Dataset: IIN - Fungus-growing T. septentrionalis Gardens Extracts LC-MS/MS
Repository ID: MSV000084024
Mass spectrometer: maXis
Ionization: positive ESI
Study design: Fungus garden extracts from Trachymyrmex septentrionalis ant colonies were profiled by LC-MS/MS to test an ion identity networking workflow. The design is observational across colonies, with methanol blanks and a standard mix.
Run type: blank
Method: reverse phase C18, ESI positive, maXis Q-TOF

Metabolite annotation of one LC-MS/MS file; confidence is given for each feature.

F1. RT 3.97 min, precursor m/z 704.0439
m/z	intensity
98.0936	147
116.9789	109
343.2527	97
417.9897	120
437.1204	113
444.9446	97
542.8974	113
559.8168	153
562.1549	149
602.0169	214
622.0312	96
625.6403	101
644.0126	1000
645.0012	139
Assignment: Fragments: 645.0012 C17H17ClF3N2O19+, 644.0126 C18H18ClF3NO19+, 437.1204 C16H22FN2O11+. Formula only (level 4): C19H21ClF3N3O20, [M+H]+.

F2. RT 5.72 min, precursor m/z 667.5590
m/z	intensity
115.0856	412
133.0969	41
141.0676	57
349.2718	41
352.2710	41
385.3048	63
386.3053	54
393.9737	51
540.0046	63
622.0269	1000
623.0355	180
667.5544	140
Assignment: Not annotated.

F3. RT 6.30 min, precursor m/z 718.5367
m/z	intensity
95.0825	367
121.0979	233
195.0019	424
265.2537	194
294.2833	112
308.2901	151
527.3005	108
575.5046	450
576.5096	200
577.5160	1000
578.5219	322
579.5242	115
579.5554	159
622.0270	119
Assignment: Assigned ions: 577.5160 C37H69O4+, 575.5046 C37H67O4+, 265.2537 C18H33O+. Level 3: PE 34:1 | C39H76NO8P | [M+H]+.

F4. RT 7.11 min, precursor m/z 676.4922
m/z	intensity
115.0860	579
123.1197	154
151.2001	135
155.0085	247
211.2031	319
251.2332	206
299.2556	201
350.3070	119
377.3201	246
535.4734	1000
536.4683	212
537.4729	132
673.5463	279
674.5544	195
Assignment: PE 31:1, C36H70NO8P, [M+H]+; phosphatidylethanolamine by its class-specific fragments.

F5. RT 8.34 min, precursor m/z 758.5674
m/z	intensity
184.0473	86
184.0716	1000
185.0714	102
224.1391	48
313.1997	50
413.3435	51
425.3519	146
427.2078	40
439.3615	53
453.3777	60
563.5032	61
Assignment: Fragments are those of a phosphatidylcholine. Mass fits PC 34:2, C42H80NO8P, as [M+H]+. Sum composition; the individual chains are not resolved.

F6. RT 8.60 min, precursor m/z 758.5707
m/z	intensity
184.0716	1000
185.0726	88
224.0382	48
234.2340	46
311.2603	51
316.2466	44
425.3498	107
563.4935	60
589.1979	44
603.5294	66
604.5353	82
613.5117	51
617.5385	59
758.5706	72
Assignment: PC 34:2, C42H80NO8P, [M+H]+; phosphatidylcholine by its class-specific fragments.

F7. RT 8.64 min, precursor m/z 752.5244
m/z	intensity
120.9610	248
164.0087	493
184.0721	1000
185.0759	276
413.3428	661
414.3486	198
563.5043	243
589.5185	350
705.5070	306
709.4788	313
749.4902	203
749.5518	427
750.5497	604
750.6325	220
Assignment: Main product ions: 589.5185 C38H69O4+, 413.3428 C28H45O2+, 184.0721 C5H15NO4P+. PC 34:5, C42H74NO8P, [M+H]+; phosphatidylcholine by its class-specific fragments.

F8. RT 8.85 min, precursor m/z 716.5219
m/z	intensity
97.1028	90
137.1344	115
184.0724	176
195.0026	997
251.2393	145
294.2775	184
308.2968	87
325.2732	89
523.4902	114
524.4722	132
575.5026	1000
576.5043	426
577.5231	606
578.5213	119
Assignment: The ion is C39H75NO8P+. Class: Glycerophospholipids.

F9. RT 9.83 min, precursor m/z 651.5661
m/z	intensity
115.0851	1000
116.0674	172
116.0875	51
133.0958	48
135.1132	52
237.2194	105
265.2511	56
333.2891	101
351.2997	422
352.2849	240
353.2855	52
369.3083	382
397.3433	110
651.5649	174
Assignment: C39H75N2O5+; most likely C39H74N2O5 as [M+H]+. No structure assigned. Class: Carboxylic acids and derivatives.
Ranked candidates for C39H74N2O5 [M+H]+: 0.09 CCCCCCCCC=CCCCCCCCC(=O)OC(CCCCCCCCCCCCC)CC(=O)NC(CCCN)C(=O)O (in silico) | 0.07 CCCCCCCCC=CCCCCCCCC(=O)OC(CCCCCCCC)CCCCCCC(=O)NC(CCCN)C(=O)O | 0.84 not listed

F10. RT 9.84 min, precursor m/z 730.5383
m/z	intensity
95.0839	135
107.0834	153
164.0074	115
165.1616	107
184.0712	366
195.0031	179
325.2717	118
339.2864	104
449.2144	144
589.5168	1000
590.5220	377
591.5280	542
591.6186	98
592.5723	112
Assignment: Fragment formulas: 589.5168 C38H69O4+, 339.2864 C21H39O3+, 325.2717 C20H37O3+. The ion is C40H77NO8P+. Class: Glycerophospholipids.

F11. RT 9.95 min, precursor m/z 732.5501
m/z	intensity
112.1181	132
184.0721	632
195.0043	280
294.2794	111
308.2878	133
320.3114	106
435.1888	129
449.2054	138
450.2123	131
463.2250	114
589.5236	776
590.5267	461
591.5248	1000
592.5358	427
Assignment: The ion is C40H79NO8P+.

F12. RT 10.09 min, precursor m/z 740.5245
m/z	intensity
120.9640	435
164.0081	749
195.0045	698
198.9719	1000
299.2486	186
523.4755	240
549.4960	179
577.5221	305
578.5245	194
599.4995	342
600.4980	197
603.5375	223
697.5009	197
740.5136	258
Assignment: phosphatidylethanolamine; PE 36:4; C41H74NO8P; [M+H]+.

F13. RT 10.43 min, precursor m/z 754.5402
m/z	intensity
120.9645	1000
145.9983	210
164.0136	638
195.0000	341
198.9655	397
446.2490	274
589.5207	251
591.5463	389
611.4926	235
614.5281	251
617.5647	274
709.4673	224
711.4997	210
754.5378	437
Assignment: Unknown.

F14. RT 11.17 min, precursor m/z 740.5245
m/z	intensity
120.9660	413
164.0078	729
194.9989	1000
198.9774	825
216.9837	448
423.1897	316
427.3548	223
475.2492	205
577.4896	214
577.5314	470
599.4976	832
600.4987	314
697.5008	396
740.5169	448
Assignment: Fragment formulas: 475.2492 C23H40O8P+, 427.3548 C29H47O2+, 198.9774 C7H4O5P+. PE 36:4, C41H74NO8P, [M+H]+; phosphatidylethanolamine by its class-specific fragments.

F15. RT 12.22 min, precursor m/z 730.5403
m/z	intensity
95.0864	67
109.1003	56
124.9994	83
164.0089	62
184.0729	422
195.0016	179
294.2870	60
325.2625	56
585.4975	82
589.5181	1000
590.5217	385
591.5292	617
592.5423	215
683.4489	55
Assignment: Main product ions: 589.5181 C38H69O4+, 184.0729 C5H15NO4P+. The ion is C40H77NO8P+.

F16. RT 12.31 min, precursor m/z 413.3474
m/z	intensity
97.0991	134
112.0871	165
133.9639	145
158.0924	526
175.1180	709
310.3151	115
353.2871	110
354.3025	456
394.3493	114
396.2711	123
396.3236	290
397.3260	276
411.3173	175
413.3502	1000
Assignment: C22H45N4O3+; most likely C22H44N4O3 as [M+H]+. No structure assigned. Class: Carboxylic acids and derivatives.
